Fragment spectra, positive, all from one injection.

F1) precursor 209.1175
TALL (over 33%): [79.054 [C6H7+], 93.070 [C7H9+], 95.086 [C7H11+], 105.034 [C7H5O+], 107.086 [C8H11+], 135.117 [C10H15+ (C2H2O3 lost)], 145.101 [C11H13+ (CH2O2 + H2O lost)], 149.060 [C9H9O2+ (C3H8O lost)], 163.112 [C11H15O+ (CH2O2 lost)]]
MEDIUM (8 to 33%): [55.055 [C4H7+], 67.055 [C5H7+], 69.070 [C5H9+], 71.049 [C4H7O+], 81.070 [C6H9+], 83.049 [C5H7O+], 83.086, 84.960, 95.049 [C6H7O+], 97.065 [C6H9O+], 99.044, 105.070 [C8H9+], 107.049 [C7H7O+], 109.065 [C7H9O+], 109.101 [C8H13+], 117.070 [C9H9+ (C3H8O3 lost)], 119.086 [C9H11+ (C3H6O3 lost)], 121.065 [C8H9O+ (C4H8O2 lost)], 121.101 [C9H13+ (C3H4O3 lost)], 125.060 [C7H9O2+ (C5H8O lost)], 133.101, 135.081 [C9H11O+ (C3H6O2 lost)], 136.120, 151.112]
SHORT (up to 8%): [99.080, 153.091, 164.115]
Interpretation: Level 3: related to the [M+H]+ ion of Dihydroactinidiolide, CC1(C)CCCC2(C)OC(=O)C=C12, with +CO (+27.9949 Da). (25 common, 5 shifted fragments) Formula C12H16O3, [M+H]+. The scaffold is a hypothesis. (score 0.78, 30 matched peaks). It comes off at 3.5 min.

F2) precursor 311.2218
TALL (over 33%): [81.070 [C6H9+], 93.070 [C7H9+], 95.086 [C7H11+], 105.070 [C8H9+], 107.086 [C8H11+], 108.044, 109.101 [C8H13+], 121.101 [C9H13+], 123.081 [C8H11O+], 125.096 [C8H13O+], 127.112 [C8H15O+], 133.101 [C10H13+], 147.117 [C11H15+], 155.107 [C9H15O2+], 156.012, 156.077, 165.127 [C11H17O+], 175.148 [C13H19+], 193.159 [C13H21O+], 211.169 [C13H23O2+], 275.201 [C18H27O2+ (2 H2O lost)], 293.211 [C18H29O3+ (H2O lost)]]
MEDIUM (8 to 33%): [71.049 [C4H7O+], 85.065 [C5H9O+], 99.044 [C5H7O2+], 99.080 [C6H11O+], 119.086 [C9H11+], 135.117 [C10H15+], 137.096 [C9H13O+], 141.091 [C8H13O2+], 145.101 [C11H13+], 149.096 [C10H13O+], 151.112 [C10H15O+], 189.128, 245.103, 257.190 [C18H25O+ (3 H2O lost)]]
Interpretation: Composition C18H31O4+; not identified further. Estimated probability 0.99. It comes off at 3.5 min.

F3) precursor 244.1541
TALL (over 33%): [163.112 [C11H15O+ (CH7NO3 lost)], 227.128 [C12H19O4+ (NH3 lost)]]
MEDIUM (8 to 33%): [121.101 [C9H13+], 135.117 [C10H15+], 145.101 [C11H13+ (CH9NO4 lost)], 181.123 [C11H17O2+ (CH5NO2 lost)], 209.117 [C12H17O3+ (H2O + NH3 lost)], 228.131]
SHORT (up to 8%): [67.055, 69.070, 71.049, 79.054, 81.070 [C6H9+], 83.086, 85.065, 86.097, 93.070 [C7H9+], 95.086 [C7H11+], 99.081, 105.070, 107.049, 107.086 [C8H11+], 109.065 [C7H9O+], 109.101, 119.086, 123.081, 125.096, 126.128, 133.102, 136.121, 149.096, 164.115, 169.086, 191.107 [C12H15O2+ (2 H2O + NH3 lost)], 209.153, 210.121]
Interpretation: Composition C12H22NO4+; not identified further. Estimated probability 1.00. It comes off at 3.5 min.

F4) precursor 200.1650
TALL (over 33%): [67.055 [C5H7+], 81.070 [C6H9+], 85.065 [C5H9O+], 95.086 [C7H11+], 128.144, 128.951, 131.975, 147.117 [C11H15+ (2 H2O + NH3 lost)], 165.128 [C11H17O+ (H2O + NH3 lost)]]
MEDIUM (8 to 33%): [55.055 [C4H7+], 69.070 [C5H9+], 71.049 [C4H7O+], 74.097, 82.073, 83.086 [C6H11+], 93.070 [C7H9+], 97.065 [C6H9O+], 99.081 [C6H11O+], 105.070 [C8H9+ (C3H13NO2 lost)], 115.980, 119.086 [C9H11+ (C2H11NO2 lost)], 121.101 [C9H13+ (C2H9NO2 lost)], 123.081 [C8H11O+ (C3H11NO lost)], 123.117 [C9H15+ (C2H7NO2 lost)], 146.962, 149.985, 158.961, 159.969, 177.980, 183.138 [C11H19O2+ (NH3 lost)], 200.165 [C11H22NO2+ (precursor)]]
SHORT (up to 8%): [132.970, 135.117 [C10H15+ (CH7NO2 lost)], 135.945, 137.133 [C10H17+ (CH5NO2 lost)], 148.120]
Interpretation: Composition C11H22NO2+; not identified further. Estimated probability 0.96. It comes off at 3.5 min.

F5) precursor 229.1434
TALL (over 33%): [147.117 [C11H15+ (CH6O4 lost)], 165.127 [C11H17O+ (CH2O2 + H2O lost)], 229.143 [C12H21O4+ (precursor)]]
MEDIUM (8 to 33%): [67.055 [C5H7+], 81.070 [C6H9+], 91.054 [C7H7+], 105.070 [C8H9+], 107.086 [C8H11+], 119.086 [C9H11+], 121.101 [C9H13+], 123.117 [C9H15+], 137.096, 148.120, 149.133, 157.101 [C12H13+ (H8O4 lost)], 175.112 [C12H15O+ (3 H2O lost)], 177.128, 195.138, 211.133]
SHORT (up to 8%): [69.070 [C5H9+], 79.054 [C6H7+], 83.086 [C6H11+], 93.070 [C7H9+], 95.049 [C6H7O+], 95.086 [C7H11+], 97.065 [C6H9O+], 109.065 [C7H9O+], 109.101 [C8H13+], 111.080, 113.060 [C6H9O2+], 133.101 [C10H13+ (C2H8O4 lost)], 149.060, 166.131, 193.122 [C12H17O2+ (2 H2O lost)], 212.164, 213.148]
Interpretation: C12H20O4, [M+H]+: FA 12:2;O2 or an isomer (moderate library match). The places of the oxygens and of any double bond are not determined. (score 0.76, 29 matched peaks). It comes off at 3.6 min.

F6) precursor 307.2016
TALL (over 33%): [122.097 [C8H12N+], 182.118 [C10H16NO2+]]
MEDIUM (8 to 33%): [164.107 [C10H14NO+], 183.121, 247.180 [C15H23N2O+ (C2H4O2 lost)], 307.201 [C17H27N2O3+ (precursor)]]
SHORT (up to 8%): [55.055, 83.086 [C6H11+], 123.100, 126.092 [C7H12NO+], 165.110, 248.184, 289.191]
Interpretation: Ion formula probably C17H27N2O3+. Estimated probability 0.51. It comes off at 3.7 min.

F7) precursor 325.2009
TALL (over 33%): [202.084]
MEDIUM (8 to 33%): [69.070 [C5H9+], 71.049 [C4H7O+], 81.070 [C6H9+], 83.086 [C6H11+], 85.065 [C5H9O+], 91.054 [C7H7+], 93.070 [C7H9+], 95.049 [C6H7O+], 95.085 [C7H11+], 97.065 [C6H9O+], 99.044 [C5H7O2+], 105.070 [C8H9+], 107.086 [C8H11+], 109.065 [C7H9O+], 111.080 [C7H11O+], 119.086 [C9H11+], 121.101 [C9H13+], 123.080 [C8H11O+], 125.060 [C7H9O2+], 125.096 [C8H13O+], 133.101 [C10H13+], 135.081 [C9H11O+], 137.096 [C9H13O+], 145.101 [C11H13+], 149.096 [C10H13O+], 151.112 [C10H15O+], 153.091 [C9H13O2+], 155.107 [C9H15O2+], 165.091 [C10H13O2+], 177.091 [C11H13O2+], 183.102 [C10H15O3+], 219.065, 289.180 [C18H25O3+ (2 H2O lost)], 291.195, 325.198 [C18H29O5+ (precursor)]]
Interpretation: Composition C18H29O5+; not identified further. Estimated probability 0.97. It comes off at 3.5 min.

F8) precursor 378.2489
TALL (over 33%): [59.050 [C3H7O+]]
MEDIUM (8 to 33%): [55.055 [C4H7+], 71.049 [C4H7O+], 81.070 [C6H9+], 83.049 [C5H7O+], 95.086 [C7H11+], 99.044 [C5H7O2+], 101.060 [C5H9O2+], 109.065 [C7H9O+], 125.096 [C8H13O+], 180.102 [C10H14NO2+]]
SHORT (up to 8%): [60.053, 67.055 [C5H7+], 70.065, 83.086 [C6H11+], 85.065 [C5H9O+], 93.070 [C7H9+], 97.101 [C7H13+], 107.086 [C8H11+], 111.081 [C7H11O+], 119.086 [C9H11+], 123.081, 127.075 [C7H11O2+], 131.086 [C10H11+], 139.076, 139.112 [C9H15O+], 155.107 [C9H15O2+], 187.097 [C9H15O4+], 191.107 [C12H15O2+], 193.123, 198.970, 265.868, 275.820, 289.179 [C18H25O3+ (H11NO4 lost)], 307.190 [C18H27O4+ (H9NO3 lost)], 344.186]
Interpretation: Composition C18H36NO7+; not identified further. Estimated probability 0.99. It comes off at 3.4 min.

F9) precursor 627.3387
TALL (over 33%): [180.102 [C10H14NO2+], 377.171 [C19H25N2O6+]]
MEDIUM (8 to 33%): [83.086 [C6H11+], 126.091 [C7H12NO+], 327.132 [C15H21NO7+•], 359.160 [C19H23N2O5+], 378.174, 502.255 [C26H36N3O7+]]
SHORT (up to 8%): [51.024, 55.055 [C4H7+], 61.085, 85.999, 91.888, 150.092 [C9H12NO+], 165.842, 181.105, 202.084, 299.139 [C17H19N2O3+], 303.169, 305.187 [C17H25N2O3+], 315.170 [C18H23N2O3+], 399.178, 426.186, 445.182, 503.257, 522.107]
Interpretation: Likely formula C33H46N4O8 ([M+H]+, ion C33H47N4O8+). Class: Tetrapyrroles and derivatives. Estimated probability 0.93. It comes off at 3.6 min.

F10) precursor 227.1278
TALL (over 33%): [135.117 [C10H15+ (C2H4O4 lost)], 145.101 [C11H13+ (CH6O4 lost)], 163.112 [C11H15O+ (CH2O2 + H2O lost)], 227.128 [C12H19O4+ (precursor)]]
MEDIUM (8 to 33%): [79.054 [C6H7+], 81.070 [C6H9+], 90.977, 93.070 [C7H9+], 95.086 [C7H11+], 107.086 [C8H11+], 119.086 [C9H11+], 121.101 [C9H13+], 164.115, 181.122 [C11H17O2+ (CH2O2 lost)], 209.117 [C12H17O3+ (H2O lost)]]
SHORT (up to 8%): [55.055 [C4H7+], 67.055 [C5H7+], 69.070, 83.086 [C6H11+], 95.049, 97.028, 97.065, 99.044 [C5H7O2+], 105.070 [C8H9+], 107.049 [C7H7O+], 109.065 [C7H9O+], 109.101 [C8H13+], 117.070 [C9H9+], 121.065 [C8H9O+], 123.081, 125.060, 133.101 [C10H13+ (C2H6O4 lost)], 136.121, 146.105, 149.060 [C9H9O2+ (C3H10O2 lost)], 182.126]
Interpretation: Composition C12H19O4+; not identified further. Estimated probability 1.00. It comes off at 3.5 min.

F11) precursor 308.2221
TALL (over 33%): [308.222 [C18H30NO3+ (precursor)]]
MEDIUM (8 to 33%): [290.211 [C18H28NO2+ (H2O lost)]]
SHORT (up to 8%): [81.070 [C6H9+], 83.086, 91.054, 93.070 [C7H9+], 95.085, 99.044, 101.060 [C5H9O2+], 107.086 [C8H11+], 109.101, 119.086, 121.101, 122.060, 125.096, 131.086, 135.080, 136.076, 137.096, 149.096, 153.091, 179.131, 183.102, 262.217 [C17H28NO+ (CH2O2 lost)], 263.081, 264.085, 273.185 [C18H25O2+ (H2O + NH3 lost)], 281.092, 291.158, 291.196 [C18H27O3+ (NH3 lost)], 291.215]
Interpretation: Composition C18H30NO3+; not identified further. Estimated probability 0.99. It comes off at 3.5 min.

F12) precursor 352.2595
TALL (over 33%): [182.118 [C10H16NO2+], 307.201 [C17H27N2O3+ (C2H7N lost)]]
MEDIUM (8 to 33%): [122.097 [C8H12N+], 164.107 [C10H14NO+], 183.121, 247.180 [C15H23N2O+], 308.205]
SHORT (up to 8%): [55.055, 83.086, 121.101, 123.100, 126.092 [C7H12NO+], 165.110, 217.081, 226.081, 248.184, 289.191]
Interpretation: Ion formula probably C19H34N3O3+. Estimated probability 0.82. It comes off at 3.7 min.

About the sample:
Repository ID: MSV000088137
